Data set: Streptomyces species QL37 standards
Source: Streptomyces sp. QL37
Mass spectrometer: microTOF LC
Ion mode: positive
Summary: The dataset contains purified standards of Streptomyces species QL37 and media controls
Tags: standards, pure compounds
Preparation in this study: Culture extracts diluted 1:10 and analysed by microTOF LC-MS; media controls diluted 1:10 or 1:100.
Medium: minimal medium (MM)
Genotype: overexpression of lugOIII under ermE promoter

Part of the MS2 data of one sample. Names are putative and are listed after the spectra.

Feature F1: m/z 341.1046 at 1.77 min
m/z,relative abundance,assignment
149.023,39,C8H5O3+
237.062,33,
239.069,57,C15H11O3+
249.092,28,C17H13O2+ loss of C2H4O4
263.069,29,C17H11O3+ loss of C2H6O3
265.052,100,C16H9O4+ loss of C3H8O2
277.086,87,C18H13O3+ loss of CH2O2 + H2O
281.080,48,C17H13O4+ loss of C2H4O2
305.084,74,C19H13O4+ loss of 2 H2O
323.091,48,C19H15O5+ loss of H2O
Feature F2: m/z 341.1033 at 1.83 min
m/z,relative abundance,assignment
149.023,32,C8H5O3+
237.055,41,C15H9O3+
239.072,34,C15H11O3+
263.075,27,
265.052,100,C16H9O4+ loss of C3H8O2
268.034,34,
277.086,61,C18H13O3+ loss of CH2O2 + H2O
281.080,54,C17H13O4+ loss of C2H4O2
305.082,51,C19H13O4+ loss of 2 H2O
323.092,48,C19H15O5+ loss of H2O
Feature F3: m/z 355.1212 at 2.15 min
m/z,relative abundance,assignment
253.087,44,C16H13O3+
267.102,29,C17H15O3+ loss of C3H4O3
276.080,16,
277.087,43,C18H13O3+ loss of C2H6O3
280.074,22,
291.103,39,
295.099,48,C18H15O4+ loss of C2H4O2
319.099,100,C20H15O4+ loss of 2 H2O
320.102,18,
337.110,32,C20H17O5+ loss of H2O
Feature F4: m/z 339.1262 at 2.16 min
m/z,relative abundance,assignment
239.073,50,C15H11O3+
240.077,25,
251.108,52,C17H15O2+ loss of C3H4O3
261.092,36,C18H13O2+ loss of C2H6O3
275.108,20,C19H15O2+ loss of CH2O2 + H2O
278.095,35,
279.104,100,C18H15O3+ loss of C2H4O2
293.119,48,C19H17O3+ loss of CH2O2
297.114,41,C18H17O4+ loss of C2H2O
339.126,29,precursor
Feature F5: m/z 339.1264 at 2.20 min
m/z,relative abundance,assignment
239.073,38,
240.077,19,
251.108,40,C17H15O2+ loss of C3H4O3
261.093,32,C18H13O2+ loss of C2H6O3
275.108,19,C19H15O2+ loss of CH2O2 + H2O
278.095,30,
279.104,100,C18H15O3+ loss of C2H4O2
293.120,55,C19H17O3+ loss of CH2O2
297.114,44,C18H17O4+ loss of C2H2O
339.125,39,precursor
Feature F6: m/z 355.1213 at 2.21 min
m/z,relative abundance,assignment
163.041,58,
253.087,68,C16H13O3+
265.055,39,
276.081,44,
277.087,66,C18H13O3+ loss of C2H6O3
282.056,61,
291.102,70,
295.098,73,C18H15O4+ loss of C2H4O2
319.099,100,C20H15O4+ loss of 2 H2O
337.110,55,C20H17O5+ loss of H2O
Feature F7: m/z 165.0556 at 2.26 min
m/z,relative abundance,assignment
91.051,25,
103.050,15,
105.029,12,
107.048,67,C7H7O+ loss of C2H2O2
108.050,16,
109.063,15,
121.028,24,C7H5O2+ loss of C2H4O
135.044,100,C8H7O2+ loss of CH2O
136.049,13,
165.054,26,
Feature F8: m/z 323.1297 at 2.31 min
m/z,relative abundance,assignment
224.083,62,
237.093,44,C16H13O2+ loss of C4H6O2
248.084,55,
262.099,99,
263.103,53,
275.073,42,C18H11O3+ loss of C2H8O
277.122,100,C19H17O2+ loss of CH2O2
281.119,72,C18H17O3+ loss of C2H2O
290.095,85,
305.117,53,C20H17O3+ loss of H2O
Feature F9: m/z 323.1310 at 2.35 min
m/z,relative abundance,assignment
250.065,41,
251.072,42,C16H11O3+ loss of C4H8O
263.086,40,
265.088,100,C17H13O3+ loss of C3H6O
266.094,63,
273.093,91,C19H13O2+ loss of CH6O2
290.095,44,
291.102,40,
305.119,58,C20H17O3+ loss of H2O
323.129,69,precursor
Feature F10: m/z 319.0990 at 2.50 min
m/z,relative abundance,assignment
247.076,4,
248.085,14,
259.076,8,C18H11O2+ loss of C2H4O2
260.083,5,
263.072,7,C17H11O3+ loss of C3H4O
275.074,6,
276.078,15,
291.103,100,
292.106,20,
303.100,5,
Feature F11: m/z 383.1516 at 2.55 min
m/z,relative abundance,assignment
291.104,86,
292.106,21,
305.117,21,C20H17O3+ loss of C2H6O3
309.114,31,C19H17O4+ loss of C3H6O2
323.127,11,C20H19O4+ loss of C2H4O2
329.117,32,C22H17O3+ loss of 3 H2O
347.129,58,C22H19O4+ loss of 2 H2O
348.129,12,
365.141,100,C22H21O5+ loss of H2O
366.141,29,
Feature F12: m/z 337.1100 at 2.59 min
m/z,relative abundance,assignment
248.085,12,
253.086,12,C16H13O3+ loss of C4H4O2
276.080,21,
291.103,100,
292.106,22,
293.117,14,C19H17O3+ loss of CO2
295.099,19,C18H15O4+ loss of C2H2O
319.097,66,C20H15O4+ loss of H2O
320.102,17,
321.114,22,
Feature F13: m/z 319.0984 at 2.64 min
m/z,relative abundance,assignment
248.084,19,
259.075,9,C18H11O2+ loss of C2H4O2
260.084,11,
263.072,13,C17H11O3+ loss of C3H4O
276.081,19,
277.085,9,
288.077,8,
291.102,100,
292.108,20,
303.100,12,
Feature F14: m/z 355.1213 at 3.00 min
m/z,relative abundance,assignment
147.043,17,C9H7O2+
163.041,43,C9H7O3+
187.075,14,C12H11O2+
205.086,14,C12H13O3+
265.052,74,C16H9O4+ loss of C4H10O2
266.055,12,
305.083,16,C19H13O4+ loss of CH6O2
323.094,100,C19H15O5+ loss of CH4O
324.097,18,
337.109,23,C20H17O5+ loss of H2O
Feature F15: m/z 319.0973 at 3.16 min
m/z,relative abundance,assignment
248.084,15,
249.087,3,
259.076,8,C18H11O2+ loss of C2H4O2
260.084,3,
275.074,4,
276.080,14,
277.084,3,
279.104,2,
291.103,100,
292.106,20,
Feature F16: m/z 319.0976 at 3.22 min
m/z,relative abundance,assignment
248.086,15,
249.088,4,
259.077,8,C18H11O2+ loss of C2H4O2
260.084,6,
275.084,4,
276.079,17,
279.104,3,
291.104,100,
292.107,21,
303.103,5,
Feature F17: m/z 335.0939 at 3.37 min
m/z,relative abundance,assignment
259.076,15,C18H11O2+ loss of C2H4O3
276.080,24,
277.085,15,C18H13O3+ loss of C2H2O2
287.072,22,C19H11O3+ loss of CH4O2
291.102,100,
292.099,14,
304.074,17,
307.097,19,C19H15O4+ loss of CO
315.067,13,
333.078,27,
Feature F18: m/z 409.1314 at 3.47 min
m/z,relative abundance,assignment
279.103,44,C18H15O3+
291.103,100,
292.107,22,
303.104,64,C20H15O3+
304.106,17,
317.098,12,C17H17O6+ loss of C6H4O
320.105,16,
321.115,13,C20H17O4+ loss of C3H4O3
331.097,11,C21H15O4+ loss of C2H6O3
347.128,26,C22H19O4+ loss of CH2O3
Feature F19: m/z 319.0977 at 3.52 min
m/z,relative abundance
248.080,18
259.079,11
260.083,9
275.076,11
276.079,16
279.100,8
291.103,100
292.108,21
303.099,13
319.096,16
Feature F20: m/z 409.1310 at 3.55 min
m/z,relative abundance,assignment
279.103,40,C18H15O3+
291.103,100,
292.107,20,
303.104,70,C20H15O3+
304.106,18,
305.117,20,C20H17O3+
315.102,15,C21H15O3+ loss of C2H6O4
320.106,15,
321.113,14,C20H17O4+ loss of C3H4O3
347.129,24,C22H19O4+ loss of CH2O3

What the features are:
F1 (341.1046): Ion C19H17O6+, likely [M+H]+ of C19H16O6; structure open. Confidence 0.91.
F2 (341.1033): Ion C19H17O6+, likely [M+H]+ of C19H16O6; structure open.
F3 (355.1212): Ion C20H19O6+, likely [M+H]+ of C20H18O6; structure open.
F4 (339.1262): Ion formula C20H19O5+; adduct and structure open. Confidence 1.00.
F5 (339.1264): Ion C20H19O5+, likely [M+H]+ of C20H18O5; structure open.
Structure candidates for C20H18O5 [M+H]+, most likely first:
0.33 COc1cccc2c1C1Oc3ccc4c(c3C2O1)C(=O)CC(C)(O)C4
0.08 COc1cccc2c1C1OC2C23OC12C=CC1=C3C(=O)CC(C)(O)C1
0.07 12-deoxo-12-hydroxy-8-O-methyltetrangomycin, COc1cccc2c1C(=O)c1ccc3c(c1C2O)C(=O)CC(C)(O)C3
0.52 not listed
F6 (355.1213): Ion C20H19O6+, likely [M+H]+ of C20H18O6; structure open.
F7 (165.0556): Ion formula C9H9O3+; adduct and structure open.
F8 (323.1297): Ion C20H19O4+, likely [M+H]+ of C20H18O4; structure open.
F9 (323.1310): Ion formula C20H19O4+; adduct and structure open.
F10 (319.0990): Ion formula C20H15O4+; adduct and structure open. Confidence 0.98.
F11 (383.1516): Ion C22H23O6+, likely [M+H]+ of C22H22O6; structure open. Confidence 0.96.
F12 (337.1100): Tentative: 3-hydroxy-8-methoxy-3-methyl-2,4-dihydrobenzo[a]anthracene-1,7,12-trione (C20H16O5, [M+H]+), COc1cccc2c1C(=O)c1ccc3c(c1C2=O)C(=O)CC(C)(O)C3, or a close isomer. Belongs to Phenylpropanoids and polyketides / Angucyclines.
F13 (319.0984): Ion formula C20H15O4+; adduct and structure open.
F14 (355.1213): Ion formula C20H19O6+; adduct and structure open.
F15 (319.0973): Ion formula C20H15O4+; adduct and structure open.
F16 (319.0976): Ion formula C20H15O4+; adduct and structure open. Confidence 0.98.
F17 (335.0939): Ion formula C20H15O5+; adduct and structure open.
Structure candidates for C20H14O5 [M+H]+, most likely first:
0.07 COc1ccc(-c2c3c(cc4cc5c(cc24)OCO5)COC3=O)cc1
0.04 Cc1cc2c(-c3ccc4c(c3)OCO4)c3c(cc2cc1O)COC3=O
0.03 COc1ccc(-c2c3c(cc4ccc5c(c24)OCO5)C(=O)OC3)cc1
0.86 not listed
F18 (409.1314): Ion formula C23H21O7+; adduct and structure open. Confidence 0.94.
F19 (319.0977): Ion formula C20H15O4+; adduct and structure open. Confidence 0.98.
F20 (409.1310): Ion formula C23H21O7+; adduct and structure open.
